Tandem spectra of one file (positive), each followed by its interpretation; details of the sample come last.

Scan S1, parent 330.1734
strong (>30%): 330.174 [precursor]
medium (5-30%): 56.050 [C3H6N+] 67.055 [C5H7+] 70.066 [C4H8N+] 76.022 [C2H6NS+] 81.070 [C6H9+] 86.006 [C3H4NS+] 88.040 [C3H6NO2+] 91.055 [C7H7+] 93.070 [C7H9+] 97.011 [C5H5S+] 132.012 [C4H6NO2S+] 133.102 [C10H13+] 147.117 [C11H15+] 149.133 [C11H17+] 157.102 [C12H13+] 175.112 [C12H15O+] 177.128 [C12H17O+] 194.155 [C12H20NO+] 209.100 [C12H17OS+] 226.181 [C13H24NO2+] 252.142 [C14H22NOS+ (loss of C2H6O3)] 270.153 [C14H24NO2S+ (loss of C2H4O2)] 284.168 [C15H26NO2S+ (loss of CH2O2)] 298.149 [C15H24NO3S+ (loss of CH4O)]
weak (<5%): 79.055 [C6H7+] 86.990 [C3H3OS+] 99.026 [C5H7S+] 107.086 [C8H11+] 122.028 [C3H8NO2S+] 131.086 [C10H11+] 159.118 [C12H15+] 160.043 [C6H10NO2S+] 191.090 228.049 241.125
C16H28NO4S+; most likely C16H27NO4S as [M+H]+. No structure assigned. Observed at 260 s.

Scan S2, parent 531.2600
strong (>30%): 70.066 [C4H8N+] 72.081 [C4H10N+] 86.097 [C5H12N+] 125.071 [C6H9N2O+] 126.022 159.092 [C10H11N2+]
medium (5-30%): 74.061 [C3H8NO+] 84.045 [C4H6NO+] 84.081 [C5H10N+] 102.037 102.055 [C4H8NO2+] 110.072 [C5H8N3+] 120.081 [C8H10N+] 129.102 130.050 [C5H8NO3+] 130.066 [C9H8N+] 143.118 [C7H15N2O+] 147.077 [C5H11N2O3+] 179.035 189.034 205.064 [C13H7N3+•] 248.125 [C9H18N3O5+] 256.146 [C15H18N3O+] 284.139 [C16H18N3O2+] 335.237
weak (<5%): 71.069 87.100 116.071 [C5H10NO2+] 146.118 155.082 [C7H11N2O2+] 173.130 284.113 301.156 [C17H21N2O3+] 426.168 478.260 513.242
C25H35N6O7+; most likely C25H34N6O7 as [M+H]+. No structure assigned. Likely class: Polypeptides. Observed at 230 s.
Possible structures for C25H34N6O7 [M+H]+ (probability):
  CC(O)C(NC(=O)C(Cc1c[nH]c2ccccc12)NC(=O)C1CCCN1)C(=O)NC(CCC(N)=O)C(=O)O (in silico) (19%)
  none of these (81%)

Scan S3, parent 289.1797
strong (>30%): 151.076 [C9H11O2+] 177.091 [C11H13O2+] 191.107 [C12H15O2+ (loss of C6H10O)]
medium (5-30%): 81.070 [C6H9+] 95.086 [C7H11+] 109.101 [C8H13+] 152.079 163.076 [C10H11O2+] 175.112 [C12H15O+] 189.092 [C12H13O2+] 192.111 203.107 [C13H15O2+ (loss of C5H10O)] 205.123 [C13H17O2+ (loss of C5H8O)] 215.107 [C14H15O2+ (loss of C4H10O)] 261.186 [C17H25O2+ (loss of CO)] 271.169 [C18H23O2+ (loss of H2O)] 289.181 [precursor]
weak (<5%): 67.055 97.102 111.044 123.081 133.101 135.081 151.112 161.096 163.113 173.096 175.076 [C11H11O2+] 187.112 193.086 201.091 215.145 229.123 243.174 253.159 256.146
The ion is C18H25O3+. Observed at 256 s.

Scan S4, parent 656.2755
strong (>30%): 70.066 [C4H8N+] 136.076 [C8H10NO+] 263.139 [C14H19N2O3+]
medium (5-30%): 86.097 [C5H12N+]
weak (<5%): 71.069 72.081 84.045 84.081 91.054 110.071 119.049 120.081 129.102 137.080 166.086 213.070 217.133 231.080 264.143 366.150
The ion is C32H42N5O8S+. Likely class: Carboxylic acids and derivatives. Observed at 227 s.

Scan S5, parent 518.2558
strong (>30%): 148.004 [C2H7NNaO3S+]
medium (5-30%): 70.066 [C4H8N+] 86.097 [C5H12N+] 126.022 [C2H8NO3S+] 393.240 [C24H34NaO3+] 518.259 [precursor]
weak (<5%): 72.081 84.081 120.081 159.093 184.075 392.257
C26H41NNaO6S+; most likely C26H41NO6S as [M+Na]+. No structure assigned. Likely class: Steroids and steroid derivatives. Observed at 235 s.

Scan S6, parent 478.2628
strong (>30%): 126.022 [C2H8NO3S+] 208.064 [C7H14NO4S+] 335.237 [C24H31O+] 478.263 [precursor]
medium (5-30%): 86.097 [C5H12N+] 95.086 [C7H11+] 119.086 [C9H11+] 145.101 [C11H13+] 157.102 [C12H13+] 159.117 [C12H15+] 169.102 [C13H13+] 183.117 [C14H15+] 185.133 [C14H17+] 197.133 [C15H17+] 199.149 [C15H19+] 209.133 [C16H17+] 211.148 [C16H19+] 223.149 [C17H19+] 225.164 [C17H21+] 227.144 [C16H19O+] 235.148 [C18H19+] 253.160 [C18H21O+] 317.227 [C24H29+] 336.239 353.248 [C24H33O2+] 460.253 [C26H38NO4S+ (loss of H2O)]
weak (<5%): 81.070 85.065 [C5H9O+] 121.102 [C9H13+] 147.117 [C11H15+] 175.112 [C12H15O+] 213.163 225.129 237.164 293.227 307.241 [C23H31+]
The ion is C26H40NO5S+. Likely class: Steroids and steroid derivatives. Observed at 243 s.

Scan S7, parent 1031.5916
strong (>30%): 126.022 [C2H8NO3S+] 337.253 462.268 [C26H40NO4S+]
medium (5-30%): 159.117 [C12H15+] 199.149 [C15H19+] 208.064 [C7H14NO4S+] 209.133 213.164 [C16H21+] 227.144 [C16H19O+] 227.179 [C17H23+] 319.242 463.271 480.279 [C26H42NO5S+]
weak (<5%): 81.070 95.086 105.070 107.086 119.086 131.086 133.101 135.117 145.102 147.117 157.102 161.133 171.117 185.133 211.149 [C16H19+] 223.149 225.164 229.159 237.164 241.160 241.195 [C18H25+] 338.257 498.290
The ion is C52H91N2O14S2+. Likely class: Steroids and steroid derivatives. Observed at 252 s.
Possible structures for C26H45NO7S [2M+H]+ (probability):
  Taurocholic acid, CC(CCC(=O)NCCS(=O)(=O)O)C1CCC2C3C(O)CC4CC(O)CCC4(C)C3CC(O)C12C (30%)
  none of these (70%)

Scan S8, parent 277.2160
strong (>30%): 93.070 [C7H9+] 107.086 [C8H11+] 135.117 [C10H15+] 277.217 [precursor]
medium (5-30%): 55.055 [C4H7+] 67.055 [C5H7+] 69.070 [C5H9+] 71.086 [C5H11+] 79.055 [C6H7+] 81.070 [C6H9+] 83.086 [C6H11+] 91.055 [C7H7+] 95.049 [C6H7O+] 95.086 [C7H11+] 97.065 [C6H9O+] 97.101 [C7H13+] 99.081 [C6H11O+] 105.070 [C8H9+] 109.101 [C8H13+] 111.081 [C7H11O+] 119.086 [C9H11+] 121.102 [C9H13+] 123.117 [C9H15+] 131.086 [C10H11+] 133.102 [C10H13+] 145.102 [C11H13+] 147.117 [C11H15+] 149.133 [C11H17+] 151.112 [C10H15O+] 161.133 [C12H17+] 163.112 [C11H15O+] 163.149 [C12H19+] 171.117 259.205 [C18H27O+ (loss of H2O)]
weak (<5%): 123.045 [C7H7O2+] 165.127 [C11H17O+]
The ion is C18H29O2+. Observed at 262 s.

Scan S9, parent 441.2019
strong (>30%): 177.055 [C10H9O3+ feruloyl acylium]
medium (5-30%): 145.029 [C9H5O2+] 265.155 [C14H21N2O3+ from *NCCCCNC(=O)C=Cc1ccc(O)c(OC)c1]
weak (<5%): 72.081 86.097 89.108 117.034 [C8H5O+] 178.058 248.128 [C14H18NO3+ from *CCCCNC(=O)C=Cc1ccc(O)c(OC)c1] 266.158 291.134 [C15H19N2O4+ from *C(=O)NCCCCNC(=O)C=Cc1ccc(O)c(OC)c1]
Neutral formula C24H28N2O6 ([M+H]+); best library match Diferuloyl putrescine, SMILES COc1cc(C=CC(=O)NCCCCNC(=O)C=Cc2ccc(O)c(OC)c2)ccc1O. Regioisomers cannot be ruled out by MS2. Class: Benzenoids > Phenols. Observed at 224 s.

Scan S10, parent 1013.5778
strong (>30%): 126.022 [C2H8NO3S+] 480.279
medium (5-30%): 70.066 [C4H8N+] 86.097 [C5H12N+] 159.117 [C12H15+] 161.133 [C12H17+] 208.064 [C7H14NO4S+] 319.243 337.254 [C24H33O+] 355.265 [C24H35O2+] 462.268 [C26H40NO4S+] 481.281
weak (<5%): 72.081 84.081 85.065 107.086 108.012 120.081 121.101 129.103 135.117 147.117 [C11H15+] 173.132 [C13H17+] 175.149 177.128 185.132 199.149 209.133 213.164 223.148 227.145 227.180 241.159 309.259 314.140 463.272
The ion is C52H89N2O13S2+. Another ion of the same compound would help confirm this. Observed at 224 s.

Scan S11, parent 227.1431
strong (>30%): 227.144 [precursor]
medium (5-30%): 119.086 [C9H11+] 143.086 [C11H11+ (loss of C5H8O)] 145.102 [C11H13+ (loss of C5H6O)] 155.086 [C12H11+ (loss of C4H8O)] 157.102 [C12H13+ (loss of C4H6O)] 169.101 [C13H13+ (loss of C3H6O)] 171.117 [C13H15+ (loss of C3H4O)] 183.117 [C14H15+ (loss of C2H4O)] 185.097 [C13H13O+ (loss of C3H6)] 185.133 [C14H17+ (loss of C2H2O)] 194.110 [C15H14+•] 199.149 [C15H19+ (loss of CO)] 209.133 [C16H17+ (loss of H2O)]
weak (<5%): 55.018 [C3H3O+] 81.070 [C6H9+] 86.097 93.070 [C7H9+] 95.086 [C7H11+] 105.070 [C8H9+] 107.086 [C8H11+] 131.086 [C10H11+ (loss of C6H8O)] 133.101 [C10H13+ (loss of C6H6O)] 156.093 158.105 159.117 [C12H15+ (loss of C4H4O)] 167.086 [C13H11+ (loss of C3H8O)] 168.093 170.108 171.081 [C12H11O+ (loss of C4H8)] 179.086 [C14H11+ (loss of C2H8O)] 181.102 [C14H13+ (loss of C2H6O)] 184.120 197.133 [C15H17+ (loss of CH2O)] 210.136 212.120
The ion is C16H19O+. Observed at 247 s.

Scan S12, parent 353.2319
strong (>30%): 83.049 [C5H7O+] 101.060 [C5H9O2+] 111.044 [C6H7O2+] 129.055 [C6H9O3+] 181.086 [C10H13O3+]
medium (5-30%): 55.055 [C4H7+] 67.055 [C5H7+] 69.070 [C5H9+] 71.086 [C5H11+] 79.054 [C6H7+] 81.070 [C6H9+] 91.054 [C7H7+] 93.070 [C7H9+] 95.086 [C7H11+] 99.081 [C6H11O+] 105.070 [C8H9+] 107.086 [C8H11+] 117.070 [C9H9+] 119.086 [C9H11+] 121.065 [C8H9O+] 129.069 [C10H9+] 131.086 [C10H11+] 133.101 [C10H13+] 143.086 [C11H11+] 147.066 [C6H11O4+] 147.080 [C10H11O+] 157.102 [C12H13+] 169.102 [C13H13+] 173.133 [C13H17+] 185.097 [C13H13O+] 189.164 [C14H21+] 191.144 [C13H19O+] 199.148 215.144 299.201 [C20H27O2+ (loss of 3 H2O)] 317.211 [C20H29O3+ (loss of 2 H2O)]
The ion is C20H33O5+. Observed at 232 s.

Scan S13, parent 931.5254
strong (>30%): 159.092 [C10H11N2+]
medium (5-30%): 70.066 [C4H8N+] 72.081 [C4H10N+] 86.097 [C5H12N+] 187.087 [C11H11N2O+] 187.108 [C8H15N2O3+] 255.149 272.177 [C16H22N3O+] 297.157 373.188
weak (<5%): 84.045 84.081 [C5H10N+] 101.071 110.071 120.081 129.102 130.066 132.081 160.096 170.060 171.113 173.129 184.073 201.124 202.083 226.119 227.155 269.161 287.172 300.171 315.167 328.167
The ion is C44H71N10O12+. Observed at 230 s.

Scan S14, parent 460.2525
strong (>30%): 126.022 [C2H8NO3S+] 208.065 [C7H14NO4S+] 317.227 [C24H29+] 335.238 [C24H31O+] 460.253 [precursor]
medium (5-30%): 85.065 86.097 95.086 105.070 121.101 131.086 143.086 [C11H11+] 145.102 [C11H13+] 157.102 [C12H13+] 159.117 [C12H15+] 169.101 [C13H13+] 183.117 [C14H15+] 185.133 [C14H17+] 197.132 [C15H17+] 199.148 [C15H19+] 209.133 [C16H17+] 211.149 [C16H19+] 223.149 [C17H19+] 225.165 [C17H21+] 227.143 [C16H19O+] 235.149 [C18H19+] 249.165 [C19H21+] 253.159 [C18H21O+] 253.196 267.175 [C19H23O+] 293.227 [C22H29+] 318.229 336.242
weak (<5%): 70.066 119.086 261.165 [C20H21+]
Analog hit: a known compound | CC(CCC(=O)NCCS(=O)(=O)O)C1CCC2C3C(O)CC4CC(=O)CCC4(C)C3CC(O)C12C | [M+H-2H2O]+ | delta -18.0106 | -H2O. Ion formula C26H38NO4S+. Treat the relationship as a lead only. Observed at 244 s.

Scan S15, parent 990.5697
strong (>30%): 70.066 [C4H8N+] 72.081 [C4H10N+] 84.081 [C5H10N+] 86.097 [C5H12N+] 199.181 [C11H23N2O+] 227.176 [C12H23N2O2+] 284.140 [C16H18N3O2+] 403.199
medium (5-30%): 74.060 [C3H8NO+] 84.045 [C4H6NO+] 110.072 [C5H8N3+] 120.081 [C8H10N+] 125.071 [C6H9N2O+] 126.022 129.103 136.076 [C8H10NO+] 159.092 [C10H11N2+] 171.149 [C9H19N2O+] 185.165 [C10H21N2O+] 199.145 [C10H19N2O2+] 213.160 [C11H21N2O2+] 249.160 [C14H21N2O2+] 256.146 [C17H20O2+•] 263.140 [C14H19N2O3+] 277.156 [C15H21N2O3+] 289.119 [C15H17N2O4+] 306.145 [C15H20N3O4+] 326.245 [C17H32N3O3+] 425.314 475.293 489.306
weak (<5%): 56.050 [C3H6N+] 187.108 [C8H15N2O3+] 285.176 385.189 449.845
C51H76N9O11+; most likely C51H75N9O11 as [M+H]+. No structure assigned. Likely class: Polypeptides. Observed at 237 s.

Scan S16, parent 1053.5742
strong (>30%): 148.004 538.282
medium (5-30%): 70.066 [C4H8N+] 72.081 [C4H10N+] 84.081 [C5H10N+] 86.097 [C5H12N+] 129.102 395.257 413.267 484.249 502.261 520.271
weak (<5%): 56.050 74.060 84.045 101.071 110.072 120.081 [C8H10N+] 136.076 337.254 359.235 377.246 396.257 414.271 474.086 485.251 500.215 501.219 539.285 649.365
The ion is C52H90N2NaO14S2+. Likely class: Steroids and steroid derivatives. Observed at 253 s.
Possible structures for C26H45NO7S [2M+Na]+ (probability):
  taurohyocholic acid, CC(CCC(=O)NCCS(=O)(=O)O)C1CCC2C3C(O)C(O)C4CC(O)CCC4(C)C3CCC12C (13%)
  Taurocholic acid, CC(CCC(=O)NCCS(=O)(=O)O)C1CCC2C3C(O)CC4CC(O)CCC4(C)C3CC(O)C12C (7%)
  none of these (80%)

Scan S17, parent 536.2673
strong (>30%): 148.004 411.251 [C24H36NaO4+]
medium (5-30%): 70.066 [C4H8N+] 72.081 [C4H10N+] 84.045 [C4H6NO+] 86.097 [C5H12N+] 110.072 120.081 [C8H10N+] 393.241 412.255 518.255 [C26H41NNaO6S+ (loss of H2O)] 536.261 [precursor]
weak (<5%): 80.051 84.081 87.100 88.040 104.053 116.071 129.103 159.092 185.166 287.752 292.207 519.254
C26H43NNaO7S+; most likely C26H43NO7S as [M+Na]+. No structure assigned. Likely class: Steroids and steroid derivatives. Observed at 243 s.
Possible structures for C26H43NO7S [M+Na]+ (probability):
  7-oxo-taurodeoxycholate, CC(CCC(=O)NCCS(=O)(=O)O)C1CCC2C3C(=O)CC4CC(O)CCC4(C)C3CC(O)C12C (10%)
  none of these (90%)

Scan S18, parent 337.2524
strong (>30%): 209.133 [C16H17+] 227.144 [C16H19O+] 319.243 [C24H31+ (loss of H2O)] 337.253 [precursor]
medium (5-30%): 85.065 [C5H9O+] 171.117 [C13H15+] 183.117 [C14H15+] 210.136 211.148 [C16H19+] 223.149 [C17H19+] 237.164 [C18H21+] 293.226 [C22H29+ (loss of C2H4O)] 320.245
weak (<5%): 81.070 [C6H9+] 93.070 95.086 105.070 107.086 119.086 155.086 157.101 159.117 169.102 181.102 197.133 199.148 [C15H19+] 225.164 [C17H21+] 227.180 228.147 229.159 241.160 251.180 255.175 263.180 265.196 279.211
Best ion formula, uncertain: C24H33O+. Observed at 252 s.

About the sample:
Organism: Mus musculus
Acquired on: Q Exactive
Study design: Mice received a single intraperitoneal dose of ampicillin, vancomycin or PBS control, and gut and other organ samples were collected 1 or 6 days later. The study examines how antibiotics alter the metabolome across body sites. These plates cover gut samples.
Sample metadata: method: reverse phase C18, positive ESI, Q Exactive; material: duodenum; extract: methanol-water (1:1)
Data set: ABX 3D Mouse Plates 1-16
